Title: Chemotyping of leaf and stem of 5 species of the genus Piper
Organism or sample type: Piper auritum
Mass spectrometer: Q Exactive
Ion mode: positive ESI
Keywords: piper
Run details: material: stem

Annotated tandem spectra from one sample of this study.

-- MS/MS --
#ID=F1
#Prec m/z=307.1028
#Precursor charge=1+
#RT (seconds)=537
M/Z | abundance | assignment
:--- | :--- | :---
289.091 | 16 | 
271.082 | 35 | 
205.071 | 15 | 
187.060 | 39 | 
163.060 | 210 | C6H11O5+
145.050 | 549 | C6H9O4+
127.039 | 999 | C6H7O3+
109.029 | 86 | C6H5O2+
103.040 | 811 | C4H7O3+
99.045 | 215 | C5H7O2+
97.029 | 221 | C5H5O2+
91.040 | 14 | 
85.029 | 620 | C4H5O2+
81.034 | 62 | C5H5O+
73.029 | 16 | 
71.050 | 26 | 
69.034 | 111 | C4H5O+
61.029 | 17 | 
Call: Ion formula C12H19O9+; adduct and structure open. Confidence 1.00.
Ranked candidates: CC(O)(CC(=O)O)CC(=O)OCC1OC(O)C(O)C(O)C1O as [M+H-H2O]+ (0.30); OCC1=CC(O)C(O)C(OC2C(CO)OC(O)C(O)C2O)O1 as [M+H-H2O]+ (0.04); CC(=O)OCC1OC(OC2COC(=O)C2)C(O)C(O)C1O as [M+H]+ (in silico) (0.04); not listed (0.62)

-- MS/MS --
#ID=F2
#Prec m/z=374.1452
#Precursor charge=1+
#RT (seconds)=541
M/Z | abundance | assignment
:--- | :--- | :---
374.145 | 108 | C16H24NO9+ (precursor)
339.107 | 66 | 
321.097 | 79 | 
249.060 | 94 | 
231.050 | 238 | C9H11O7+
217.086 | 60 | 
189.039 | 53 | C7H9O6+
159.029 | 116 | C6H7O5+
145.050 | 288 | C6H9O4+
127.039 | 589 | C6H7O3+
109.029 | 171 | C6H5O2+
105.019 | 610 | C3H5O4+
99.045 | 71 | C5H7O2+
97.029 | 185 | C5H5O2+
91.055 | 999 | C7H7+
87.008 | 110 | C3H3O3+
85.029 | 478 | C4H5O2+
69.034 | 66 | C4H5O+
Call: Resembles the [M+NH4]+ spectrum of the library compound (Cc1cc(OC2OC(COC(=O)CC(=O)O)C(O)C(O)C2O)c(C(C)C)cc1O, m/z 432.1864); the precursor differs by -C3H6O. 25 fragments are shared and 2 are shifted. Ion C16H24NO9+, neutral C16H20O9. The formula is firmer than the structure.

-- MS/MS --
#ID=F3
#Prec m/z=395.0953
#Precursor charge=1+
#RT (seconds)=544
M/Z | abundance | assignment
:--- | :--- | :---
395.096 | 999 | C16H20NaO10+ (precursor)
369.086 | 23 | 
351.106 | 267 | C15H20NaO8+ (CO2 lost)
333.096 | 11 | C15H18NaO7+ (CH2O3 lost)
327.075 | 130 | 
309.096 | 52 | 
309.065 | 67 | 
271.043 | 30 | C9H12NaO8+
237.028 | 15 | 
227.053 | 25 | C8H12NaO6+
219.018 | 19 | 
207.033 | 11 | 
185.043 | 5 | 
167.032 | 7 | 
147.042 | 9 | 
98.977 | 7 | 
Call: Likely formula C16H20O10 ([M+Na]+, ion C16H20NaO10+). Confidence 0.99.
Ranked candidates for C16H20O10 [M+Na]+: COc1ccc(OC2OC(COC(=O)CC(=O)O)C(O)C(O)C2O)cc1 (in silico) (0.07); O=C(O)CC(=O)OCC1OC(Oc2ccccc2CO)C(O)C(O)C1O (in silico) (0.03); not listed (0.90)

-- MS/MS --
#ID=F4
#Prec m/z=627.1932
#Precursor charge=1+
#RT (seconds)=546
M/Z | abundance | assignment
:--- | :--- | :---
591.172 | 142 | C28H31O14+ (2 H2O lost)
573.161 | 141 | C28H29O13+ (3 H2O lost)
555.151 | 77 | C28H27O12+ (H8O4 lost)
525.140 | 115 | C27H25O11+
495.129 | 81 | C26H23O10+
489.140 | 222 | C24H25O11+
471.129 | 231 | 
441.107 | 136 | 
423.100 | 125 | C12H23O16+
405.087 | 100 | C12H21O15+
393.093 | 120 | 
363.075 | 94 | 
351.087 | 85 | 
339.075 | 124 | 
291.050 | 75 | C14H11O7+
261.040 | 107 | C13H9O6+
177.055 | 271 | C10H9O3+
135.044 | 999 | C8H7O2+
Call: Likely formula C28H34O16 ([M+H]+, ion C28H35O16+). Confidence 0.98.
Ranked candidates for C28H34O16 [M+H]+: COc1ccc(C(=O)CC(=O)c2c(O)c(C3OC(CO)C(O)C(O)C3O)c(O)c(C3OC(CO)C(O)C(O)C3O)c2O)cc1 (in silico) (0.09); COc1ccc(C2CC(=O)c3c(O)c(C4OC(CO)C(O)C(O)C4O)c(O)c(C4OC(CO)C(O)C(O)C4O)c3O2)cc1O (0.04); not listed (0.87)

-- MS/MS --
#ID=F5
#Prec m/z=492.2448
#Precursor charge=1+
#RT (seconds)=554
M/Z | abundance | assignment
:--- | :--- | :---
457.207 | 22 | 
209.154 | 119 | C13H21O2+
193.159 | 76 | C13H21O+
191.143 | 148 | C13H19O+
175.148 | 999 | C13H19+
173.133 | 37 | 
147.117 | 30 | 
137.096 | 26 | 
135.117 | 35 | 
133.101 | 160 | C10H13+
125.096 | 25 | 
119.086 | 149 | C9H11+
109.102 | 48 | C8H13+
107.086 | 20 | 
105.070 | 27 | 
95.086 | 32 | 
69.071 | 25 | 
69.034 | 27 | 
Call: Likely formula C22H34O11 ([M+NH4]+, ion C22H38NO11+). Confidence 0.96.

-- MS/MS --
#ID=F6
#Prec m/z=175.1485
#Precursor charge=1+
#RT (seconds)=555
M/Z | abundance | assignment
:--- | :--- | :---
175.148 | 999 | C13H19+ (precursor)
147.117 | 36 | C11H15+ (C2H4 lost)
141.959 | 22 | 
133.927 | 24 | 
133.101 | 351 | C10H13+ (C3H6 lost)
130.032 | 24 | 
119.086 | 378 | C9H11+ (C4H8 lost)
105.070 | 67 | C8H9+ (C5H10 lost)
95.086 | 26 | C7H11+ (C6H8 lost)
92.950 | 35 | 
91.055 | 24 | C7H7+ (C6H12 lost)
88.022 | 33 | 
87.045 | 35 | 
84.961 | 41 | 
83.086 | 30 | C6H11+ (C7H8 lost)
71.050 | 48 | 
69.071 | 95 | C5H9+
55.055 | 25 | C4H7+
Call: Ion formula C13H19+; adduct and structure open. Confidence 1.00.
Ranked candidates for C13H20O [M+H-H2O]+: 2,5,5-trimethyl-1,3,6,7-tetrahydronaphthalen-2-ol, CC1(O)CC=C2C(=CCCC2(C)C)C1 (0.12); CC1=CC2=CC(O)CC(C)(C)C2CC1 (in silico) (0.03); not listed (0.85)

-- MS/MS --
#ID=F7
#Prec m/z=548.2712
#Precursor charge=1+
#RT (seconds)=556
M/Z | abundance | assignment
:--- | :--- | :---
307.102 | 77 | C12H19O9+
225.149 | 111 | C13H21O3+
207.138 | 999 | C13H19O2+
189.128 | 138 | C13H17O+
165.128 | 58 | C11H17O+
163.112 | 78 | C11H15O+
163.060 | 123 | C6H11O5+
161.133 | 92 | C12H17+
151.148 | 42 | C11H19+
149.096 | 162 | C10H13O+
145.050 | 136 | C6H9O4+
135.117 | 103 | C10H15+
127.039 | 123 | C6H7O3+
123.081 | 123 | C8H11O+
113.060 | 88 | C6H9O2+
103.039 | 76 | C4H7O3+
95.086 | 140 | C7H11+
85.029 | 75 | C4H5O2+
Call: Likely formula C25H38O12 ([M+NH4]+, ion C25H42NO12+). Confidence 1.00.
Ranked candidates for C25H38O12 [M+NH4]+: CC1=CC(=O)CC(C)(C)C1(O)C=CC(C)OC1OC(COC(=O)CC(C)(O)CC(=O)O)C(O)C(O)C1O (0.13); CC1=CC(=O)C(O)C(C)(C)C1C=CC(C)OC1OC(CO)C(O)C(OC(=O)CC(C)(O)CC(=O)O)C1O (in silico) (0.06); CC1=CC(=O)C(O)C(C)(C)C1C=CC(C)OC1OC(COC(=O)CC(C)(O)CC(=O)O)C(O)C(O)C1O (in silico) (0.03); not listed (0.78)

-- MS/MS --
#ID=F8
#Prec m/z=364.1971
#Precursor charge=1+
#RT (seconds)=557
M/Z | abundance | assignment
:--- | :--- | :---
329.161 | 57 | 
311.149 | 46 | C16H23O6+ (2 H2O + NH3 lost)
167.107 | 999 | C10H15O2+
163.061 | 18 | C6H11O5+
149.096 | 171 | C10H13O+
145.049 | 40 | C6H9O4+
139.112 | 260 | C9H15O+
127.039 | 17 | C6H7O3+
125.060 | 19 | C7H9O2+
123.117 | 45 | C9H15+
121.101 | 949 | C9H13+
111.081 | 93 | C7H11O+
107.086 | 34 | C8H11+
93.070 | 418 | C7H9+
85.029 | 88 | C4H5O2+
81.070 | 38 | C6H9+
75.045 | 132 | C3H7O2+
57.034 | 36 | C3H5O+
Call: [M+NH4]+ of [(2S,3R,4S,5S,6R)-3,4,5-trihydroxy-6-(hydroxymethyl)oxan-2-yl] (2E,6E)-8-hydroxy-2,6-dimethylocta-2,6-dienoate (C16H26O8); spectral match. O(C(=O)C(C)=CCCC(C)=CCO)C1OC(CO)C(O)C(O)C1O No standard was run, so an isomer is possible. Belongs to Lipids and lipid-like molecules > Prenol lipids.

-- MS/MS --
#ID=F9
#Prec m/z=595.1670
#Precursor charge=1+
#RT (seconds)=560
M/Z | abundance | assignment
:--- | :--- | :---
595.166 | 573 | C27H31O15+ (precursor)
449.108 | 999 | C21H21O11+
431.098 | 346 | C21H19O10+
413.087 | 238 | C21H17O9+
395.076 | 80 | 
383.076 | 129 | C20H15O8+
371.077 | 17 | 
367.081 | 45 | C20H15O7+
359.076 | 49 | C18H15O8+
353.065 | 126 | C19H13O7+
339.087 | 23 | 
329.066 | 492 | C17H13O7+
327.049 | 14 | 
311.055 | 56 | C17H11O6+
299.055 | 123 | C16H11O6+
287.055 | 47 | C15H11O6+
85.029 | 24 | 
71.050 | 17 | 
Call: Ion formula C27H31O15+; adduct and structure open. Confidence 1.00.

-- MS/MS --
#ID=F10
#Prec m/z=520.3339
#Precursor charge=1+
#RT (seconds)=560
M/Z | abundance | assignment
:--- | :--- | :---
520.333 | 208 | C22H50NO12+ (precursor)
503.307 | 452 | C22H47O12+ (NH3 lost)
459.282 | 22 | 
327.203 | 19 | 
283.176 | 27 | 
265.164 | 11 | 
221.138 | 35 | C10H21O5+ (piece *CCOCCOCCOCCOCCO)
177.112 | 225 | C8H17O4+ (piece *CCOCCOCCOCCO)
175.096 | 20 | C8H15O4+
133.086 | 710 | C6H13O3+ (piece *CCOCCOCCO)
131.070 | 34 | C6H11O3+
117.091 | 21 | 
89.060 | 999 | C4H9O2+ (piece *CCOCCO)
87.045 | 85 | C4H7O2+
Call: C22H46O12, seen as [M+NH4]+. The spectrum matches undecaethylene glycol, OCCOCCOCCOCCOCCOCCOCCOCCOCCOCCOCCO (MSI level 2). Belongs to Organic oxygen compounds / Organooxygen compounds.

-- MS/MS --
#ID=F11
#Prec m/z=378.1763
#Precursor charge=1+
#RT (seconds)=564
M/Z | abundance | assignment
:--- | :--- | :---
199.097 | 254 | C10H15O4+
181.086 | 529 | C10H13O3+
163.075 | 999 | C10H11O2+
153.091 | 32 | 
135.081 | 378 | C9H11O+
125.096 | 17 | 
107.086 | 76 | C8H11+
85.029 | 20 | 
Call: Likely formula C16H24O9 ([M+NH4]+, ion C16H28NO9+). Likely class: Prenol lipids. Confidence 1.00.

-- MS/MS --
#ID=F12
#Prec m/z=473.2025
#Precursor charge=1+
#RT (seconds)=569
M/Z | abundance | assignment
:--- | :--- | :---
207.138 | 999 | C13H19O2+
189.128 | 197 | C13H17O+
179.143 | 46 | C12H19O+
165.128 | 79 | C11H17O+
163.112 | 90 | C11H15O+
161.133 | 142 | C12H17+
151.148 | 51 | C11H19+
149.096 | 272 | C10H13O+
147.117 | 57 | C11H15+
135.117 | 145 | C10H15+
127.039 | 59 | C6H7O3+
123.081 | 220 | C8H11O+
119.086 | 78 | C9H11+
113.060 | 128 | C6H9O2+
105.019 | 93 | C3H5O4+
95.086 | 314 | C7H11+
85.065 | 84 | C5H9O+
85.029 | 52 | C4H5O2+
Call: Ion formula C22H33O11+; adduct and structure open. Confidence 0.99.

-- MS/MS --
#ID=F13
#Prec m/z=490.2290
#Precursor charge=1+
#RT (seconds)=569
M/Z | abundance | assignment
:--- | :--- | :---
249.061 | 37 | 
225.149 | 43 | C13H21O3+
207.138 | 999 | C13H19O2+
189.128 | 135 | C13H17O+
179.143 | 33 | 
165.128 | 55 | C11H17O+
163.112 | 71 | C11H15O+
161.133 | 97 | C12H17+
149.096 | 170 | C10H13O+
147.117 | 34 | 
135.117 | 89 | C10H15+
127.039 | 42 | C6H7O3+
123.081 | 133 | C8H11O+
119.086 | 44 | C9H11+
113.060 | 92 | C6H9O2+
105.019 | 74 | C3H5O4+
95.086 | 153 | C7H11+
85.065 | 47 | C5H9O+
Call: Likely formula C22H32O11 ([M+NH4]+, ion C22H36NO11+). Confidence 0.98.

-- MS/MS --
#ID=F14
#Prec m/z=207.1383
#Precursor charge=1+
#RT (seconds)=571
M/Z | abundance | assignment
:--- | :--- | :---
207.138 | 416 | C13H19O2+ (precursor)
189.128 | 283 | C13H17O+ (H2O lost)
165.128 | 107 | C11H17O+ (C2H2O lost)
161.133 | 187 | C12H17+ (CH2O2 lost)
149.096 | 537 | C10H13O+ (C3H6O lost)
147.117 | 122 | C11H15+ (C2H4O2 lost)
137.096 | 62 | C9H13O+ (C4H6O lost)
135.117 | 147 | C10H15+ (C3H4O2 lost)
123.081 | 624 | C8H11O+ (C5H8O lost)
121.102 | 74 | C9H13+ (C4H6O2 lost)
119.086 | 162 | C9H11+ (C4H8O2 lost)
113.060 | 136 | C6H9O2+ (C7H10 lost)
107.086 | 123 | C8H11+
95.086 | 999 | C7H11+
85.065 | 153 | C5H9O+
73.066 | 792 | C4H9O+
67.055 | 70 | C5H7+
59.050 | 102 | C3H7O+
Call: Ion formula C13H19O2+; adduct and structure open. Confidence 0.99. Possibly an in-source product of F12.

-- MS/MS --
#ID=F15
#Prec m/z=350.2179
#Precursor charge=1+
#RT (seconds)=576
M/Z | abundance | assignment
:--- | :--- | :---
315.182 | 12 | 
221.103 | 38 | 
163.060 | 49 | C6H11O5+
153.127 | 166 | C10H17O+
145.050 | 106 | C6H9O4+
135.117 | 999 | C10H15+
127.039 | 50 | C6H7O3+
107.086 | 61 | C8H11+
97.029 | 10 | 
95.086 | 123 | C7H11+
93.071 | 54 | C7H9+
86.097 | 24 | 
85.029 | 64 | C4H5O2+
59.050 | 35 | 
Call: Likely formula C16H28O7 ([M+NH4]+, ion C16H32NO7+). Likely class: Prenol lipids. Confidence 0.95.
Ranked candidates for C16H28O7 [M+NH4]+: CC(C)C1(OC2OC(CO)C(O)C(O)C2O)CC=C(CO)CC1 (0.05); CC(C)=CCC(O)C(C)=CCOC1OC(CO)C(O)C(O)C1O (0.05); not listed (0.90)

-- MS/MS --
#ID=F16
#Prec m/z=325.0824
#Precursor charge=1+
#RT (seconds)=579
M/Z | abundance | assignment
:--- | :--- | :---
325.082 | 705 | C17H13N2O5+ (precursor)
310.059 | 84 | 
307.070 | 56 | 
297.087 | 740 | C16H13N2O4+ (CO lost)
293.056 | 999 | C16H9N2O4+ (CH4O lost)
283.071 | 971 | C15H11N2O4+ (C2H2O lost)
282.063 | 76 | 
269.092 | 131 | C15H13N2O3+ (C2O2 lost)
265.061 | 197 | C15H9N2O3+ (C2H4O2 lost)
255.076 | 45 | C14H11N2O3+ (C3H2O2 lost)
254.068 | 67 | 
249.065 | 40 | C15H9N2O2+ (C2H4O3 lost)
238.074 | 37 | 
237.066 | 91 | C14H9N2O2+ (C3H4O3 lost)
209.071 | 54 | C13H9N2O+
137.047 | 111 | C7H7NO2+•
136.040 | 44 | C7H6NO2+
110.060 | 284 | 
Call: Likely formula C17H12N2O5 ([M+H]+, ion C17H13N2O5+). Confidence 0.75.

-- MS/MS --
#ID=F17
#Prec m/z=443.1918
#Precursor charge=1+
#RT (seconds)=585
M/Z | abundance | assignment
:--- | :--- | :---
263.128 | 936 | C15H19O4+
250.938 | 14 | 
245.118 | 537 | C15H17O3+
233.117 | 999 | C14H17O3+
232.928 | 57 | 
227.107 | 85 | C15H15O2+
217.122 | 124 | C14H17O2+
215.107 | 420 | C14H15O2+
212.083 | 15 | 
203.107 | 145 | C13H15O2+
199.112 | 112 | C14H15O+
187.112 | 350 | C13H15O+
173.096 | 89 | C12H13O+
171.117 | 20 | 
165.091 | 16 | 
159.118 | 21 | 
135.081 | 892 | C9H11O+
111.044 | 51 | C6H7O2+
Call: Likely formula C21H30O10 ([M+H]+, ion C21H31O10+). Likely class: Prenol lipids. Confidence 0.97.
Ranked candidates for C21H30O10 [M+H]+: CC(C=CC1(O)C(C)=CC(=O)CC1(C)COC1OC(CO)C(O)C(O)C1O)=CC(=O)O (0.08); CC(C=CC1(O)C(COC2OC(CO)C(O)C(O)C2O)=CC(=O)CC1(C)C)=CC(=O)O (0.05); not listed (0.87)

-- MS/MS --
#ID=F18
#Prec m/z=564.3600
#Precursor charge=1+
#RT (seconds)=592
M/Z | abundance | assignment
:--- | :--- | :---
564.361 | 197 | C24H54NO13+ (precursor)
547.333 | 367 | C24H51O13+ (NH3 lost)
535.810 | 16 | 
415.257 | 11 | 
397.241 | 10 | 
327.200 | 12 | 
283.174 | 17 | 
221.138 | 55 | C10H21O5+ (piece *CCOCCOCCOCCOCCO)
177.112 | 205 | C8H17O4+ (piece *CCOCCOCCOCCO)
175.096 | 19 | C8H15O4+
133.086 | 623 | C6H13O3+ (piece *CCOCCOCCO)
131.070 | 50 | C6H11O3+
108.048 | 11 | 
107.070 | 13 | 
89.060 | 999 | C4H9O2+ (piece *CCOCCO)
87.045 | 98 | C4H7O2+
Call: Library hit: dodecaethylene glycol; C24H50O13; [M+NH4]+; OCCOCCOCCOCCOCCOCCOCCOCCOCCOCCOCCOCCO. Belongs to Organooxygen compounds.

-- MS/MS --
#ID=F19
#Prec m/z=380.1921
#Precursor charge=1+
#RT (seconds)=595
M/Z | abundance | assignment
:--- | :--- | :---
218.139 | 12 | 
201.112 | 999 | C10H17O4+
183.102 | 353 | C10H15O3+
180.087 | 16 | 
165.091 | 367 | C10H13O2+
155.107 | 253 | C9H15O2+
145.049 | 14 | 
137.096 | 193 | C9H13O+
125.060 | 24 | 
121.101 | 14 | 
109.102 | 54 | C8H13+
95.086 | 13 | 
85.029 | 23 | 
Call: Likely formula C16H26O9 ([M+NH4]+, ion C16H30NO9+). Confidence 0.99.

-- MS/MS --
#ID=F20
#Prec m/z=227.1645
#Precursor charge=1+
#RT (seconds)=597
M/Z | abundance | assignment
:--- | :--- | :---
227.163 | 63 | C13H23O3+ (precursor)
209.153 | 257 | C13H21O2+ (H2O lost)
191.143 | 114 | C13H19O+ (2 H2O lost)
173.132 | 85 | C13H17+ (3 H2O lost)
167.143 | 105 | C11H19O+ (C2H4O2 lost)
163.003 | 88 | 
151.112 | 181 | C10H15O+ (C3H8O2 lost)
149.133 | 130 | C11H17+ (C2H6O3 lost)
144.992 | 51 | 
133.101 | 90 | C10H13+ (C3H10O3 lost)
127.112 | 677 | C8H15O+
123.081 | 183 | C8H11O+
121.101 | 51 | C9H13+
109.102 | 999 | C8H13+
107.086 | 51 | C8H11+
99.081 | 62 | C6H11O+
99.045 | 60 | C5H7O2+
71.050 | 107 | C4H7O+
Call: Likely formula C13H22O3 ([M+H]+, ion C13H23O3+). Confidence 0.88.
Ranked candidates for C13H22O3 [M+H]+: 6,6-dimethyl-2,5,10-undecanetrione, CC(=O)CCCC(C)(C)C(=O)CCC(C)=O (0.19); not listed (0.81)
